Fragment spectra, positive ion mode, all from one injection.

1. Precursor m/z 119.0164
55.0183|100 (C3H3O+ (CH4OS lost)), 55.0546|66 (C4H7+ (O2S lost)), 91.0544|18, 65.0058|11 (CH5OS+ (C3H2O lost)), 119.0164|10 (C4H7O2S+ precursor)
Result: Ion formula C4H7O2S+; adduct and structure open. Estimated probability 0.99. RT = 347 s Collision energy 30.
Ranked candidates: 0.22 3-methylsulfinylpropanoic acid, C[S+]([O-])CCC(=O)O as [M+H-H2O]+ | 0.06 methylsulfanyl prop-2-enoate, C=CC(=O)OSC as [M+H]+ | 0.72 something else

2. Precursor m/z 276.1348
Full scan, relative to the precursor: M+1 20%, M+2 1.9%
276.1347|100 (C14H18N3O3+ precursor), 160.0759|33 (C10H10NO+ (C4H8N2O2 lost)), 90.0551|20 (C3H8NO2+ (C11H10N2O lost)), 230.1288|2 (C13H16N3O+ (CH2O2 lost)), 187.0871|2 (C11H11N2O+ (C3H7NO2 lost)), 261.1104|2, 244.0849|1
Result: Tentative composition C14H18N3O3+. Estimated probability 0.85. RT = 348 s Collision energy 30.

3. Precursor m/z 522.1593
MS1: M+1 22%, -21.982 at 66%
345.0796|100 (C12H18NaO10+ (C10H11NO2 lost)), 362.0822|97, 492.1486|31 (C21H27NNaO11+ (CH2O lost)), 361.0749|31 (C12H18NaO11+ (C10H11NO lost)), 522.1594|30 (C22H29NNaO12+ precursor), 131.0529|8, 202.0452|7, 201.0368|6 (C6H10NaO6+), 491.1397|5, 462.1400|5 (C22H24NO10+ (H5NaO2 lost))
Result: C22H29NNaO12+; most likely C22H29NO12 as [M+Na]+. No structure assigned. Estimated probability 0.97. RT = 352 s Collision energy 30.
Ranked candidates for C22H29NO12 [M+Na]+: 0.44 COn1cc(CC2(O)C(=O)OC(C(CO)OC3OC(CO)C(O)C(O)C3O)C2O)c2ccccc21 | 0.04 COn1cc(CC2(O)C(=O)OC(C(O)COC3OC(CO)C(O)C(O)C3O)C2O)c2ccccc21 (in silico) | 0.52 something else

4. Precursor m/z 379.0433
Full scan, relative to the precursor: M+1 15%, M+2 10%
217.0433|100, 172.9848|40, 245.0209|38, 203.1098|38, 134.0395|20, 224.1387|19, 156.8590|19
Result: No confident match or formula. RT = 353 s Collision energy 30.

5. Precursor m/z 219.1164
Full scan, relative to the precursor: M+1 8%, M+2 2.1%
219.1165|100 (C9H19N2O2S+ precursor), 131.0527|50 (C6H11OS+ (C3H8N2O lost)), 90.0551|31 (C3H8NO2+ (C6H11NS lost)), 130.0688|9 (C6H12NS+ (C3H7NO2 lost)), 82.0652|7 (C5H8N+ (C4H11NO2S lost)), 141.0007|6, 87.0265|4 (C4H7S+ (C5H12N2O2 lost)), 95.0492|3 (C6H7O+ (C3H12N2OS lost)), 125.1075|3 (C7H13N2+ (C2H6O2S lost)), 103.0578|3 (C5H11S+ (C4H8N2O2 lost)), 171.1130|3 (C8H15N2O2+ (CH4S lost)), 173.1109|2 (C8H17N2S+ (CH2O2 lost)), 202.0898|2 (C9H16NO2S+ (NH3 lost))
Result: C9H19N2O2S+; most likely C9H18N2O2S as [M+H]+. No structure assigned. Likely class: Carboxylic acids and derivatives. Estimated probability 0.89. RT = 357 s Collision energy 30.

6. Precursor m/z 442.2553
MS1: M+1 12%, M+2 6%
198.1127|100 (C10H16NO3+), 86.0602|25 (C4H8NO+), 241.1187|12 (C11H17N2O4+), 326.1721|11 (C15H24N3O5+ (C6H12O2 lost)), 62.0604|11 (C2H8NO+), 84.0446|8 (C4H6NO+), 265.1187|7 (C13H17N2O4+ (C8H19NO3 lost)), 154.0863|7 (C8H12NO2+), 296.1857|7 (C16H26NO4+ (C5H10N2O3 lost)), 214.1799|5 (C12H24NO2+), 142.1227|5 (C8H16NO+), 118.0495|5 (C4H8NO3+)
Result: Formula only (level 4): C21H35N3O7, [M+H]+. RT = 364 s Collision energy 30.

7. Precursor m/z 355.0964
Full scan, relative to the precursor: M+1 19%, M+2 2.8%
193.0433|100 (C9H9N2OS+ (C6H10O5 lost)), 235.0544|5 (C11H11N2O2S+ (C4H8O4 lost))
Result: C15H19N2O6S+; most likely C15H18N2O6S as [M+H]+. No structure assigned. Estimated probability 0.94. RT = 372 s Collision energy 30.

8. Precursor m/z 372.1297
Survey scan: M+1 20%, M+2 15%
207.0656|100 (C11H11O4+ (C5H11NO5 lost)), 175.0390|25 (C10H7O3+ (C6H15NO6 lost)), 213.8840|23, 147.0469|17, 85.0285|6 (C4H5O2+), 207.1396|4
Result: Ion formula C16H22NO9+; adduct and structure open. Estimated probability 1.00. RT = 372 s Collision energy 30.

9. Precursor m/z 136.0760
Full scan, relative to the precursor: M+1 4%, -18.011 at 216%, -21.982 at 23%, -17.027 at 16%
136.0757|100 (C8H10NO+ precursor), 91.0544|96 (C7H7+ (CH3NO lost)), 119.0493|60 (C8H7O+ (NH3 lost)), 118.0651|5 (C8H8N+ (H2O lost)), 69.0203|4
Result: Ion formula C8H10NO+; adduct and structure open. Estimated probability 1.00. RT = 372 s Collision energy 30.

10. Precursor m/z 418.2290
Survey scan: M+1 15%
239.1492|100 (C10H23O6+ (C6H13NO5 lost)), 89.0598|52 (C4H9O2+), 133.0861|40 (C6H13O3+), 177.1123|7 (C8H17O4+)
Result: C16H36NO11+; most likely C16H32O11 as [M+NH4]+. No structure assigned. Likely class: Organooxygen compounds. Estimated probability 1.00. RT = 374 s Collision energy 30.
Ranked candidates for C16H32O11 [M+NH4]+: 0.20 OCCOCCOCCOCCOCCOC1OC(CO)C(O)C(O)C1O (in silico) | 0.80 something else

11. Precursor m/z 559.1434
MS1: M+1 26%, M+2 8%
559.1428|100 (C25H28NaO13+ precursor), 207.0656|67 (C11H11O4+), 425.1211|64 (C21H22NaO8+ (C4H6O5 lost)), 175.0392|34 (C10H7O3+), 443.1311|15 (C21H24NaO9+ (C4H4O4 lost)), 229.0475|14 (C11H10NaO4+), 205.0500|13 (C11H9O4+), 147.0442|8 (C9H7O2+), 228.0405|6, 157.0108|5 (C4H6NaO5+), 119.0495|4 (C8H7O+), 362.0602|4, 219.0653|4 (C12H11O4+)
Result: C25H28NaO13+; most likely C25H28O13 as [M+Na]+. No structure assigned. Estimated probability 0.99. RT = 377 s Collision energy 30.

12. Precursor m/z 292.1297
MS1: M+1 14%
292.1295|100 (C14H18N3O4+ precursor), 160.0759|34 (C10H10NO+ (C4H8N2O3 lost)), 106.0500|23 (C3H8NO3+ (C11H10N2O lost)), 60.0447|11 (C2H6NO+), 275.1031|8 (C14H15N2O4+ (NH3 lost)), 88.0394|3 (C3H6NO2+), 260.0793|3, 262.1188|2 (C13H16N3O3+ (CH2O lost)), 246.1247|1 (C13H16N3O2+ (CH2O2 lost))
Result: Ion formula C14H18N3O4+; adduct and structure open. Estimated probability 0.98. RT = 379 s Collision energy 30.

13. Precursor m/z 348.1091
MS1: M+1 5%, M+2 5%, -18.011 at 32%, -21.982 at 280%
348.1091|100 (C12H23NNaO7S+ precursor), 170.0614|35 (C6H13NNaOS+ (C6H10O6 lost)), 106.0630|17 (C5H9NNa+), 284.1104|11 (C11H19NNaO6+ (CH4OS lost)), 127.0188|6, 201.0370|6 (C6H10NaO6+ (C6H13NOS lost)), 168.0453|5 (C6H11NNaOS+ (C6H12O6 lost)), 84.9717|3 (CH2NaOS+)
Result: C12H23NNaO7S+; most likely C12H23NO7S as [M+Na]+. No structure assigned. This ion alone may not settle the call. Estimated probability 0.91. RT = 380 s Collision energy 30.

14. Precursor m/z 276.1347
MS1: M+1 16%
276.1346|100 (C14H18N3O3+ precursor), 130.0653|30 (C9H8N+ (C5H10N2O3 lost)), 232.1084|16 (C12H14N3O2+ (C2H4O lost)), 120.0657|12 (C4H10NO3+ (C10H8N2 lost)), 74.0602|11 (C3H8NO+), 76.0394|10 (C2H6NO2+), 259.1084|6 (C14H15N2O3+ (NH3 lost)), 102.0551|6 (C4H8NO2+ (C10H10N2O lost)), 56.0498|2 (C3H6N+), 230.1297|2 (C13H16N3O+ (CH2O2 lost))
Result: Tentative composition C14H18N3O3+. Estimated probability 0.89. RT = 380 s Collision energy 30.

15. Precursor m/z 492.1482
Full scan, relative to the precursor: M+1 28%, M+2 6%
492.1482|100 (C21H27NNaO11+ precursor), 361.0738|3 (C12H18NaO11+ (C9H9N lost)), 289.0897|2 (C10H18NaO8+), 330.0954|1 (C15H17NNaO6+ (C6H10O5 lost)), 123.0310|1 (C6H5NO2+•), 345.0808|1, 123.0424|1 (C5H8NaO2+)
Result: C21H27NNaO11+; most likely C21H27NO11 as [M+Na]+. No structure assigned. Estimated probability 0.94. RT = 381 s Collision energy 30.
Ranked candidates for C21H27NO11 [M+Na]+: 0.48 O=C1OC(C(CO)OC2OC(CO)C(O)C(O)C2O)C(O)C1(O)Cc1c[nH]c2ccccc12 | 0.52 something else

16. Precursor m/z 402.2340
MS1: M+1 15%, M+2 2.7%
195.1230|100 (C8H19O5+), 89.0599|22 (C4H9O2+), 133.0860|14 (C6H13O3+), 402.2346|10 (C16H36NO10+ precursor)
Result: C16H36NO10+ fits the precursor and fragments; [M+NH4]+ of C16H32O10. Structure not assigned. RT = 383 s Collision energy 30.

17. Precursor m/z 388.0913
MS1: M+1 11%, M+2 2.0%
85.0285|100 (C4H5O2+), 209.0117|52 (C6H9O6S+ (C6H13NO5 lost)), 145.0497|29 (C6H9O4+), 195.1230|29 (C8H19O5+ (C4H3NO6S lost)), 101.0058|27 (C4H5OS+), 119.0163|26 (C4H7O2S+), 147.0291|22 (C5H7O5+), 147.0114|16 (C5H7O3S+), 127.0391|15 (C6H7O3+), 97.0287|14 (C5H5O2+), 214.0409|8, 89.0599|7 (C4H9O2+), 163.0604|5 (C6H11O5+), 133.0860|5 (C6H13O3+)
Result: C12H22NO11S+; most likely C12H18O11S as [M+NH4]+. No structure assigned. Estimated probability 0.92. RT = 383 s Collision energy 30.

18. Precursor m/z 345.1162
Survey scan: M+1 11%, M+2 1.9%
345.1159|100 (C13H22NaO9+ precursor), 301.1260|13 (C12H22NaO7+ (CO2 lost)), 259.1169|2, 271.0418|2, 183.0848|1, 206.1256|1, 198.1112|1, 149.0597|1 (C9H9O2+ (C4H13NaO7 lost)), 227.0530|1 (C8H12NaO6+ (C5H10O3 lost)), 283.1164|1 (C12H20NaO6+ (CH2O3 lost))
Result: C13H22NaO9+; most likely C13H22O9 as [M+Na]+. No structure assigned. Estimated probability 0.97. RT = 386 s Collision energy 30.
Ranked candidates for C13H22O9 [M+Na]+: 0.16 CCCCOC1OC(COC(=O)CC(=O)O)C(O)C(O)C1O (in silico) | 0.04 CC(C)COC1OC(COC(=O)CC(=O)O)C(O)C(O)C1O (in silico) | 0.03 CCC(C)OC1OC(COC(=O)CC(=O)O)C(O)C(O)C1O (in silico) | 0.77 something else

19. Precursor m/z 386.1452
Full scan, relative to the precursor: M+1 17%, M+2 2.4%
207.0653|100 (C11H11O4+ (C6H13NO5 lost)), 175.0390|26 (C10H7O3+), 304.2105|11, 179.1064|9 (C11H15O2+), 56.8893|7, 219.0509|7 (C8H11O7+ (C9H13NO2 lost))
Result: Ion formula C17H24NO9+; adduct and structure open. Estimated probability 0.98. RT = 399 s Collision energy 30.

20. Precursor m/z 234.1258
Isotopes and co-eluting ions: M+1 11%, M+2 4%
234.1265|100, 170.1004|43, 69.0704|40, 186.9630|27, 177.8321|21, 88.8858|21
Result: No confident match or formula. RT = 411 s Collision energy 30.

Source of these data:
Source: Arabidopsis thaliana
Mass spectrometer: Thermo Q Exactive HF hybrid Orbitrap
Sample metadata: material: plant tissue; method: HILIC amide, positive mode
Study: Arabidopsis Nit1 knockout metabolomics
Repository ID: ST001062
